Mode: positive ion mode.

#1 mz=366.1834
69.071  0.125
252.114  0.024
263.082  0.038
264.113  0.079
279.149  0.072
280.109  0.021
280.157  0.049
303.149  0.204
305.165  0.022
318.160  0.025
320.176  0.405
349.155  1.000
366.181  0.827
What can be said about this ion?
Ion C21H24N3O3+, likely [M+H]+ of C21H23N3O3; structure open. (p = 0.97). tR 2841 s.
Peak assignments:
366.181 C21H24N3O3+ (precursor)
349.155 C21H21N2O3+ (NH3 lost)
320.176 C20H22N3O+ (CH2O2 lost)
303.149 C20H19N2O+ (CH5NO2 lost)
279.149 C18H19N2O+ (C3H5NO2 lost)
264.113 C16H14N3O+
69.071 C5H9+

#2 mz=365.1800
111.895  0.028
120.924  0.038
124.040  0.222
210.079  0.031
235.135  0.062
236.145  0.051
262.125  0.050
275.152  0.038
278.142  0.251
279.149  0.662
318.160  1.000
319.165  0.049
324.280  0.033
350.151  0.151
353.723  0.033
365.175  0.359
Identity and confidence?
Unassigned. tR 2840 s.

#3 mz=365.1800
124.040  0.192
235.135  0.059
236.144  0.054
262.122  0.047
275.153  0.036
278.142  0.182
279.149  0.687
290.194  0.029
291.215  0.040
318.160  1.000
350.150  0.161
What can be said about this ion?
Unassigned. tR 2838 s.

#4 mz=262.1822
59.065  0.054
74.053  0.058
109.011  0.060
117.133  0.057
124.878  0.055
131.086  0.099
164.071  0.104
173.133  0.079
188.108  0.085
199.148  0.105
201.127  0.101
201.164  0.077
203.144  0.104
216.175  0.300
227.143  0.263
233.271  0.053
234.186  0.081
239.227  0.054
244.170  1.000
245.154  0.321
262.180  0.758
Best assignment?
Composition C16H24NO2+; not identified further. (p = 1.00). tR 2844 s.
Peak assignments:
262.180 C16H24NO2+ (precursor)
245.154 C16H21O2+ (NH3 lost)
244.170 C16H22NO+ (H2O lost)
234.186 C15H24NO+ (CO lost)
227.143 C16H19O+ (H2O + NH3 lost)
216.175 C15H22N+ (CH2O2 lost)
203.144 C14H19O+ (C2H5NO lost)
201.164 C15H21+ (CH3NO2 lost)
201.127 C14H17O+ (C2H7NO lost)
199.148 C15H19+ (CH5NO2 lost)
188.108 C12H14NO+ (C4H10O lost)
173.133 C13H17+ (C3H7NO2 lost)
164.071 C9H10NO2+ (C7H14 lost)
131.086 C10H11+

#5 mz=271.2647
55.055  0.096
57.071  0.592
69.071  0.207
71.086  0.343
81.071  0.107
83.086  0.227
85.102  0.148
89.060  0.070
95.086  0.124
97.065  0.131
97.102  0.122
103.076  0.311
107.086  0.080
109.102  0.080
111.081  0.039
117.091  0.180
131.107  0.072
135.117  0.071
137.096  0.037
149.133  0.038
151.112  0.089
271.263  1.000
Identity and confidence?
Ion C17H35O2+, likely [M+H]+ of C17H34O2; structure open. (p = 0.98). tR 2842 s.
Candidates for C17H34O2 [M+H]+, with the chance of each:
Methyl hexadecanoate, CCCCCCCCCCCCCCCC(=O)OC: 38%
something else: 62%
Peak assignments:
271.263 C17H35O2+ (precursor)
149.133 C11H17+
135.117 C10H15+
131.107 C7H15O2+
117.091 C6H13O2+
111.081 C7H11O+
109.102 C8H13+
107.086 C8H11+
103.076 C5H11O2+
97.102 C7H13+
97.065 C6H9O+
95.086 C7H11+
85.102 C6H13+
83.086 C6H11+
81.071 C6H9+
71.086 C5H11+
69.071 C5H9+
57.071 C4H9+
55.055 C4H7+

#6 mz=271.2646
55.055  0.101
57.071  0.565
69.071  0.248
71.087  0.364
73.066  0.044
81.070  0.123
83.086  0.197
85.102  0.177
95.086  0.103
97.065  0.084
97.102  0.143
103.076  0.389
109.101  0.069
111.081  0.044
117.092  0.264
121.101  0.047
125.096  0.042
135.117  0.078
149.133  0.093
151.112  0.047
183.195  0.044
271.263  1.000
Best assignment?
Ion C17H35O2+, likely [M+H]+ of C17H34O2; structure open. (p = 0.99). tR 2839 s.
Candidates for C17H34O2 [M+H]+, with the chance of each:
Methyl hexadecanoate, CCCCCCCCCCCCCCCC(=O)OC: 38%
something else: 62%
Peak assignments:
271.263 C17H35O2+ (precursor)
149.133 C11H17+
135.117 C10H15+
125.096 C8H13O+
121.101 C9H13+
117.092 C6H13O2+
111.081 C7H11O+
109.101 C8H13+
103.076 C5H11O2+
97.102 C7H13+
97.065 C6H9O+
95.086 C7H11+
85.102 C6H13+
83.086 C6H11+
81.070 C6H9+
73.066 C4H9O+
71.087 C5H11+
69.071 C5H9+
57.071 C4H9+
55.055 C4H7+

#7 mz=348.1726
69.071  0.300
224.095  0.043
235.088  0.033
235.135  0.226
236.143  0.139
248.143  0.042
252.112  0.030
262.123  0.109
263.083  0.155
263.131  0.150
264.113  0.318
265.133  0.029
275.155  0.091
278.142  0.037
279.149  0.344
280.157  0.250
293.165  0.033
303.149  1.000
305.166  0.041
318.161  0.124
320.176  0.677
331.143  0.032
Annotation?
Ion C21H22N3O2+, likely [M+H]+ of C21H21N3O2; structure open. (p = 0.77). tR 2838 s.
Peak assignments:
320.176 C20H22N3O+ (CO lost)
318.161 C20H20N3O+ (CH2O lost)
305.166 C20H21N2O+ (HNCO lost)
303.149 C20H19N2O+ (CH3NO lost)
280.157 C18H20N2O+•
279.149 C18H19N2O+ (C3H3NO lost)
275.155 C19H19N2+ (C2H3NO2 lost)
264.113 C16H14N3O+ (C5H8O lost)
263.131 C18H17NO+•
263.083 C16H11N2O2+ (C5H11N lost)
262.123 C18H16NO+ (C3H6N2O lost)
248.143 C18H18N+
236.143 C17H18N+
235.135 C17H17N+•
69.071 C5H9+

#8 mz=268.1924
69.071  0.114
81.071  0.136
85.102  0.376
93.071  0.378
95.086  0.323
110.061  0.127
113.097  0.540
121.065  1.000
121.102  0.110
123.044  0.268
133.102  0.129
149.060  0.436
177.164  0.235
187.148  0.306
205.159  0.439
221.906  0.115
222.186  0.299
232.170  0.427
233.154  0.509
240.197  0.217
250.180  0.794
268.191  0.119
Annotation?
Composition C15H26NO3+; not identified further. (p = 1.00). tR 2841 s.
Peak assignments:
268.191 C15H26NO3+ (precursor)
250.180 C15H24NO2+ (H2O lost)
240.197 C14H26NO2+ (CO lost)
233.154 C15H21O2+ (H2O + NH3 lost)
232.170 C15H22NO+ (2 H2O lost)
222.186 C14H24NO+ (CH2O2 lost)
205.159 C14H21O+ (CH5NO2 lost)
187.148 C14H19+ (CH7NO3 lost)
177.164 C13H21+ (C2H5NO3 lost)
133.102 C10H13+
123.044 C7H7O2+
121.102 C9H13+
121.065 C8H9O+
113.097 C7H13O+
110.061 C6H8NO+
95.086 C7H11+
93.071 C7H9+
85.102 C6H13+
81.071 C6H9+
69.071 C5H9+

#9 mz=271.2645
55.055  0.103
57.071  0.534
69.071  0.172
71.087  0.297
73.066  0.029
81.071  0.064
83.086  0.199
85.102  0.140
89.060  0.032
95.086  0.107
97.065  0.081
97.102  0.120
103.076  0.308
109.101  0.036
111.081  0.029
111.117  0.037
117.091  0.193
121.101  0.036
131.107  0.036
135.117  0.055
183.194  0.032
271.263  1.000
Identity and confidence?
Ion C17H35O2+, likely [M+H]+ of C17H34O2; structure open. (p = 0.99). tR 2838 s.
Candidates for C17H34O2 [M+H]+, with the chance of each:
Methyl hexadecanoate, CCCCCCCCCCCCCCCC(=O)OC: 38%
something else: 62%
Peak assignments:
271.263 C17H35O2+ (precursor)
135.117 C10H15+
131.107 C7H15O2+
121.101 C9H13+
117.091 C6H13O2+
111.117 C8H15+
111.081 C7H11O+
109.101 C8H13+
103.076 C5H11O2+
97.102 C7H13+
97.065 C6H9O+
95.086 C7H11+
85.102 C6H13+
83.086 C6H11+
81.071 C6H9+
73.066 C4H9O+
71.087 C5H11+
69.071 C5H9+
57.071 C4H9+
55.055 C4H7+

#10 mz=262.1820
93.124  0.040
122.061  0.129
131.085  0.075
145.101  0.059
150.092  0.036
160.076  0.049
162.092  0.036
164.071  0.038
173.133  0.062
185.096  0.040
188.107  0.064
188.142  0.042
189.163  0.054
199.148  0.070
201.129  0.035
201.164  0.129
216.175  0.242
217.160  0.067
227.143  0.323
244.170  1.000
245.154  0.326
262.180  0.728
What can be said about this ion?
Composition C16H24NO2+; not identified further. (p = 1.00). tR 2842 s.
Peak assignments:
262.180 C16H24NO2+ (precursor)
245.154 C16H21O2+ (NH3 lost)
244.170 C16H22NO+ (H2O lost)
227.143 C16H19O+ (H2O + NH3 lost)
217.160 C15H21O+ (CH3NO lost)
216.175 C15H22N+ (CH2O2 lost)
201.164 C15H21+ (CH3NO2 lost)
199.148 C15H19+ (CH5NO2 lost)
189.163 C14H21+ (C2H3NO2 lost)
188.107 C12H14NO+ (C4H10O lost)
185.096 C13H13O+ (C3H11NO lost)
173.133 C13H17+ (C3H7NO2 lost)
160.076 C10H10NO+
145.101 C11H13+
131.085 C10H11+
122.061 C7H8NO+

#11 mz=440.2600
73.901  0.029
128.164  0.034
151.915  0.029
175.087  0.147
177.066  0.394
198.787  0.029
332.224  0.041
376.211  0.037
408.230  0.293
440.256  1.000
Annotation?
No confident match or formula. tR 2837 s.

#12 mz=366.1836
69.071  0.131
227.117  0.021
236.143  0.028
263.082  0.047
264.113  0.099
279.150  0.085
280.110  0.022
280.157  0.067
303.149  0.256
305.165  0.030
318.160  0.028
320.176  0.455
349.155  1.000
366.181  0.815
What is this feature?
Ion C21H24N3O3+, likely [M+H]+ of C21H23N3O3; structure open. (p = 0.97). tR 2842 s.
Peak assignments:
366.181 C21H24N3O3+ (precursor)
349.155 C21H21N2O3+ (NH3 lost)
320.176 C20H22N3O+ (CH2O2 lost)
303.149 C20H19N2O+ (CH5NO2 lost)
279.150 C18H19N2O+ (C3H5NO2 lost)
264.113 C16H14N3O+
263.082 C16H11N2O2+
69.071 C5H9+

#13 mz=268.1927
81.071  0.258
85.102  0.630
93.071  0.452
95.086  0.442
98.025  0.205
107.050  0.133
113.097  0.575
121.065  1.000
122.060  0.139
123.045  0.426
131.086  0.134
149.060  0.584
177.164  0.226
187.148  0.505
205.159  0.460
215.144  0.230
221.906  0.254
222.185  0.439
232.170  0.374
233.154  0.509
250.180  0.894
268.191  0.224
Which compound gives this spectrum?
Composition C15H26NO3+; not identified further. (p = 1.00). tR 2844 s.
Peak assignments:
268.191 C15H26NO3+ (precursor)
250.180 C15H24NO2+ (H2O lost)
233.154 C15H21O2+ (H2O + NH3 lost)
232.170 C15H22NO+ (2 H2O lost)
222.185 C14H24NO+ (CH2O2 lost)
215.144 C15H19O+ (2 H2O + NH3 lost)
205.159 C14H21O+ (CH5NO2 lost)
187.148 C14H19+ (CH7NO3 lost)
177.164 C13H21+ (C2H5NO3 lost)
131.086 C10H11+
123.045 C7H7O2+
122.060 C7H8NO+
121.065 C8H9O+
113.097 C7H13O+
107.050 C7H7O+
98.025 C4H4NO2+
95.086 C7H11+
93.071 C7H9+
85.102 C6H13+
81.071 C6H9+

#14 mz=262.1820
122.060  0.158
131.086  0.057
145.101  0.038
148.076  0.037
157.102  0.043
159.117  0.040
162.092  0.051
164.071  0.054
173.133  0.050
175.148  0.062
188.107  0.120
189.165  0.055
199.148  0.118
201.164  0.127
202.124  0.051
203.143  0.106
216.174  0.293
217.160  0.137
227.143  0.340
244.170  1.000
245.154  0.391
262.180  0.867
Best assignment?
Composition C16H24NO2+; not identified further. (p = 1.00). tR 2841 s.
Peak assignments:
262.180 C16H24NO2+ (precursor)
245.154 C16H21O2+ (NH3 lost)
244.170 C16H22NO+ (H2O lost)
227.143 C16H19O+ (H2O + NH3 lost)
217.160 C15H21O+ (CH3NO lost)
216.174 C15H22N+ (CH2O2 lost)
203.143 C14H19O+ (C2H5NO lost)
202.124 C13H16NO+ (C3H8O lost)
201.164 C15H21+ (CH3NO2 lost)
199.148 C15H19+ (CH5NO2 lost)
189.165 C14H21+ (C2H3NO2 lost)
188.107 C12H14NO+ (C4H10O lost)
175.148 C13H19+ (C3H5NO2 lost)
173.133 C13H17+ (C3H7NO2 lost)
164.071 C9H10NO2+ (C7H14 lost)
162.092 C10H12NO+
159.117 C12H15+
157.102 C12H13+
131.086 C10H11+
122.060 C7H8NO+

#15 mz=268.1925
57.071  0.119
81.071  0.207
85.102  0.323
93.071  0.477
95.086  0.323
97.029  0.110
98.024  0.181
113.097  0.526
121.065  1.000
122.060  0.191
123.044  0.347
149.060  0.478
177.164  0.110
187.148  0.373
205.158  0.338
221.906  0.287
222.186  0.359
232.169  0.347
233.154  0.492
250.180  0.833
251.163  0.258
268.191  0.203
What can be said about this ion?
Composition C15H26NO3+; not identified further. (p = 1.00). tR 2843 s.
Peak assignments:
268.191 C15H26NO3+ (precursor)
250.180 C15H24NO2+ (H2O lost)
233.154 C15H21O2+ (H2O + NH3 lost)
232.169 C15H22NO+ (2 H2O lost)
222.186 C14H24NO+ (CH2O2 lost)
205.158 C14H21O+ (CH5NO2 lost)
187.148 C14H19+ (CH7NO3 lost)
177.164 C13H21+ (C2H5NO3 lost)
123.044 C7H7O2+
122.060 C7H8NO+
121.065 C8H9O+
113.097 C7H13O+
98.024 C4H4NO2+
97.029 C5H5O2+
95.086 C7H11+
93.071 C7H9+
85.102 C6H13+
81.071 C6H9+
57.071 C4H9+

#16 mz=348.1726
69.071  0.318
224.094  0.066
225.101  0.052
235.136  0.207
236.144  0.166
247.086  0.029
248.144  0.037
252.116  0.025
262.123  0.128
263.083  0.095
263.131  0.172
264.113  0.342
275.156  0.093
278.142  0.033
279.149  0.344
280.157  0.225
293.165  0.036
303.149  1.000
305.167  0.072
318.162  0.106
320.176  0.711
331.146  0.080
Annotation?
Ion C21H22N3O2+, likely [M+H]+ of C21H21N3O2; structure open. (p = 0.77). tR 2841 s.
Peak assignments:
331.146 C21H19N2O2+ (NH3 lost)
320.176 C20H22N3O+ (CO lost)
318.162 C20H20N3O+ (CH2O lost)
305.167 C20H21N2O+ (HNCO lost)
303.149 C20H19N2O+ (CH3NO lost)
280.157 C18H20N2O+•
279.149 C18H19N2O+ (C3H3NO lost)
275.156 C19H19N2+ (C2H3NO2 lost)
264.113 C16H14N3O+ (C5H8O lost)
263.131 C18H17NO+•
263.083 C16H11N2O2+ (C5H11N lost)
262.123 C18H16NO+ (C3H6N2O lost)
236.144 C17H18N+
235.136 C17H17N+•
69.071 C5H9+

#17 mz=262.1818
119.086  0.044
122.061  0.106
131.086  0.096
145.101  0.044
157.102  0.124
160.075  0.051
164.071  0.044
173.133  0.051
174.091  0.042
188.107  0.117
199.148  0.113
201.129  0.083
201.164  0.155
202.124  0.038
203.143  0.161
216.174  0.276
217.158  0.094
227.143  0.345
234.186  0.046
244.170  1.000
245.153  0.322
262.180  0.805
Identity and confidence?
Composition C16H24NO2+; not identified further. (p = 1.00). tR 2839 s.
Peak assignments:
262.180 C16H24NO2+ (precursor)
245.153 C16H21O2+ (NH3 lost)
244.170 C16H22NO+ (H2O lost)
234.186 C15H24NO+ (CO lost)
227.143 C16H19O+ (H2O + NH3 lost)
217.158 C15H21O+ (CH3NO lost)
216.174 C15H22N+ (CH2O2 lost)
203.143 C14H19O+ (C2H5NO lost)
201.164 C15H21+ (CH3NO2 lost)
201.129 C14H17O+ (C2H7NO lost)
199.148 C15H19+ (CH5NO2 lost)
188.107 C12H14NO+ (C4H10O lost)
174.091 C11H12NO+ (C5H12O lost)
173.133 C13H17+ (C3H7NO2 lost)
164.071 C9H10NO2+ (C7H14 lost)
160.075 C10H10NO+
157.102 C12H13+
145.101 C11H13+
131.086 C10H11+
122.061 C7H8NO+
119.086 C9H11+

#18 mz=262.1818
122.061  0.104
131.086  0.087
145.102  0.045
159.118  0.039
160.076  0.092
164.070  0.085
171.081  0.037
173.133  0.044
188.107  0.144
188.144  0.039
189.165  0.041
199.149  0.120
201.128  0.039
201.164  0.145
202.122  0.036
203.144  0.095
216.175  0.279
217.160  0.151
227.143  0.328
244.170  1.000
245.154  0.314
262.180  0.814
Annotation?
Composition C16H24NO2+; not identified further. (p = 1.00). tR 2838 s.
Peak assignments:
262.180 C16H24NO2+ (precursor)
245.154 C16H21O2+ (NH3 lost)
244.170 C16H22NO+ (H2O lost)
227.143 C16H19O+ (H2O + NH3 lost)
217.160 C15H21O+ (CH3NO lost)
216.175 C15H22N+ (CH2O2 lost)
203.144 C14H19O+ (C2H5NO lost)
201.164 C15H21+ (CH3NO2 lost)
199.149 C15H19+ (CH5NO2 lost)
189.165 C14H21+ (C2H3NO2 lost)
188.107 C12H14NO+ (C4H10O lost)
173.133 C13H17+ (C3H7NO2 lost)
164.070 C9H10NO2+ (C7H14 lost)
160.076 C10H10NO+
145.102 C11H13+
131.086 C10H11+
122.061 C7H8NO+

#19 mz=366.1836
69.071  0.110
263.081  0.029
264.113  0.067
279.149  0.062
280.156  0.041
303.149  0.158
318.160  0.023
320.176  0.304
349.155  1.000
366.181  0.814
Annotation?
Ion C21H24N3O3+, likely [M+H]+ of C21H23N3O3; structure open. (p = 0.97). tR 2838 s.
Peak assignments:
366.181 C21H24N3O3+ (precursor)
349.155 C21H21N2O3+ (NH3 lost)
320.176 C20H22N3O+ (CH2O2 lost)
303.149 C20H19N2O+ (CH5NO2 lost)
279.149 C18H19N2O+ (C3H5NO2 lost)
264.113 C16H14N3O+
69.071 C5H9+

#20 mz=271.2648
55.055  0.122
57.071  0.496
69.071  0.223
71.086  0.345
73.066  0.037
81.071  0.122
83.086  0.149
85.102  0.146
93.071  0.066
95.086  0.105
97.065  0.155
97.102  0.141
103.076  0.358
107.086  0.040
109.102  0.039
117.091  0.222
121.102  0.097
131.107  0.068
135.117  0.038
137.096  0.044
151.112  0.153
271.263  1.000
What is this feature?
Ion C17H35O2+, likely [M+H]+ of C17H34O2; structure open. Likely class: Fatty Acyls. (p = 0.97). tR 2844 s.
Candidates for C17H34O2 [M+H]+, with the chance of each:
Methyl hexadecanoate, CCCCCCCCCCCCCCCC(=O)OC: 38%
something else: 62%
Peak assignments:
271.263 C17H35O2+ (precursor)
135.117 C10H15+
131.107 C7H15O2+
121.102 C9H13+
117.091 C6H13O2+
109.102 C8H13+
107.086 C8H11+
103.076 C5H11O2+
97.102 C7H13+
97.065 C6H9O+
95.086 C7H11+
93.071 C7H9+
85.102 C6H13+
83.086 C6H11+
81.071 C6H9+
73.066 C4H9O+
71.086 C5H11+
69.071 C5H9+
57.071 C4H9+

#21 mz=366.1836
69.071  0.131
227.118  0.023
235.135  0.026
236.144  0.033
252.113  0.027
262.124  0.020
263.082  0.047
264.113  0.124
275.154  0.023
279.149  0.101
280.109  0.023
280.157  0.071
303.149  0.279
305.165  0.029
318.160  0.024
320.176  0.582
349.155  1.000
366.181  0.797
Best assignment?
Ion C21H24N3O3+, likely [M+H]+ of C21H23N3O3; structure open. (p = 0.97). tR 2843 s.
Peak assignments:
366.181 C21H24N3O3+ (precursor)
349.155 C21H21N2O3+ (NH3 lost)
320.176 C20H22N3O+ (CH2O2 lost)
303.149 C20H19N2O+ (CH5NO2 lost)
279.149 C18H19N2O+ (C3H5NO2 lost)
264.113 C16H14N3O+
263.082 C16H11N2O2+
69.071 C5H9+

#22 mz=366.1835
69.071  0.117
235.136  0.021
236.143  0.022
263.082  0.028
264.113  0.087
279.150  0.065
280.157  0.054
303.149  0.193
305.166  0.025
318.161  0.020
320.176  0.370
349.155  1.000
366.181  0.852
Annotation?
Ion C21H24N3O3+, likely [M+H]+ of C21H23N3O3; structure open. (p = 0.97). tR 2839 s.
Peak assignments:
366.181 C21H24N3O3+ (precursor)
349.155 C21H21N2O3+ (NH3 lost)
320.176 C20H22N3O+ (CH2O2 lost)
303.149 C20H19N2O+ (CH5NO2 lost)
279.150 C18H19N2O+ (C3H5NO2 lost)
264.113 C16H14N3O+
69.071 C5H9+

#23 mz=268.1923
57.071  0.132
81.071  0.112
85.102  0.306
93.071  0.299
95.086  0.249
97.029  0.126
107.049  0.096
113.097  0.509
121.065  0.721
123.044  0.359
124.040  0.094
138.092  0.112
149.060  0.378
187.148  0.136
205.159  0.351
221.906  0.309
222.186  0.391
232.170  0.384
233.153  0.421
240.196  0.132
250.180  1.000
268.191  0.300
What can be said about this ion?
Composition C15H26NO3+; not identified further. (p = 1.00). tR 2840 s.
Peak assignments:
268.191 C15H26NO3+ (precursor)
250.180 C15H24NO2+ (H2O lost)
240.196 C14H26NO2+ (CO lost)
233.153 C15H21O2+ (H2O + NH3 lost)
232.170 C15H22NO+ (2 H2O lost)
222.186 C14H24NO+ (CH2O2 lost)
205.159 C14H21O+ (CH5NO2 lost)
187.148 C14H19+ (CH7NO3 lost)
138.092 C8H12NO+
124.040 C6H6NO2+
123.044 C7H7O2+
121.065 C8H9O+
113.097 C7H13O+
107.049 C7H7O+
97.029 C5H5O2+
95.086 C7H11+
93.071 C7H9+
85.102 C6H13+
81.071 C6H9+
57.071 C4H9+

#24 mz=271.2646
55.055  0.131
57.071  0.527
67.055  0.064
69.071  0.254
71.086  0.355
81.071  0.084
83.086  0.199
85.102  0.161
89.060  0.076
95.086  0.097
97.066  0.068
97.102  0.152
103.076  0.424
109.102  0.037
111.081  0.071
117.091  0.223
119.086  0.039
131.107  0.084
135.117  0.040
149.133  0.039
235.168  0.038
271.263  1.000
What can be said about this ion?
Ion C17H35O2+, likely [M+H]+ of C17H34O2; structure open. Likely class: Fatty Acyls. (p = 0.98). tR 2841 s.
Candidates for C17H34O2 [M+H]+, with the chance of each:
Methyl hexadecanoate, CCCCCCCCCCCCCCCC(=O)OC: 38%
something else: 62%
Peak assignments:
271.263 C17H35O2+ (precursor)
149.133 C11H17+
135.117 C10H15+
131.107 C7H15O2+
117.091 C6H13O2+
111.081 C7H11O+
109.102 C8H13+
103.076 C5H11O2+
97.102 C7H13+
97.066 C6H9O+
95.086 C7H11+
85.102 C6H13+
83.086 C6H11+
81.071 C6H9+
71.086 C5H11+
69.071 C5H9+
67.055 C5H7+
57.071 C4H9+
55.055 C4H7+

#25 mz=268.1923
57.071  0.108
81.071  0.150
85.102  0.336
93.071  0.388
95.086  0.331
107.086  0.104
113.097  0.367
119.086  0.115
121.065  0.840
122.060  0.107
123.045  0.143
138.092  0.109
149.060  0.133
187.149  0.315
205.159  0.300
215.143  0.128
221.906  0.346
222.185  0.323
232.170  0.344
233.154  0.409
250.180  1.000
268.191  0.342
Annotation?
Composition C15H26NO3+; not identified further. (p = 1.00). tR 2839 s.
Peak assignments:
268.191 C15H26NO3+ (precursor)
250.180 C15H24NO2+ (H2O lost)
233.154 C15H21O2+ (H2O + NH3 lost)
232.170 C15H22NO+ (2 H2O lost)
222.185 C14H24NO+ (CH2O2 lost)
215.143 C15H19O+ (2 H2O + NH3 lost)
205.159 C14H21O+ (CH5NO2 lost)
187.149 C14H19+ (CH7NO3 lost)
138.092 C8H12NO+
123.045 C7H7O2+
122.060 C7H8NO+
121.065 C8H9O+
119.086 C9H11+
113.097 C7H13O+
107.086 C8H11+
95.086 C7H11+
93.071 C7H9+
85.102 C6H13+
81.071 C6H9+
57.071 C4H9+

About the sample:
Organism: Streptomyces coelicolor
MS platform: Diones UltiMate 3000
Preparation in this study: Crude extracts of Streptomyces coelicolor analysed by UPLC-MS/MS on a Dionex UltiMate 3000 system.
Dataset: Streptomyces data August 2019
Keywords: Streptomyces
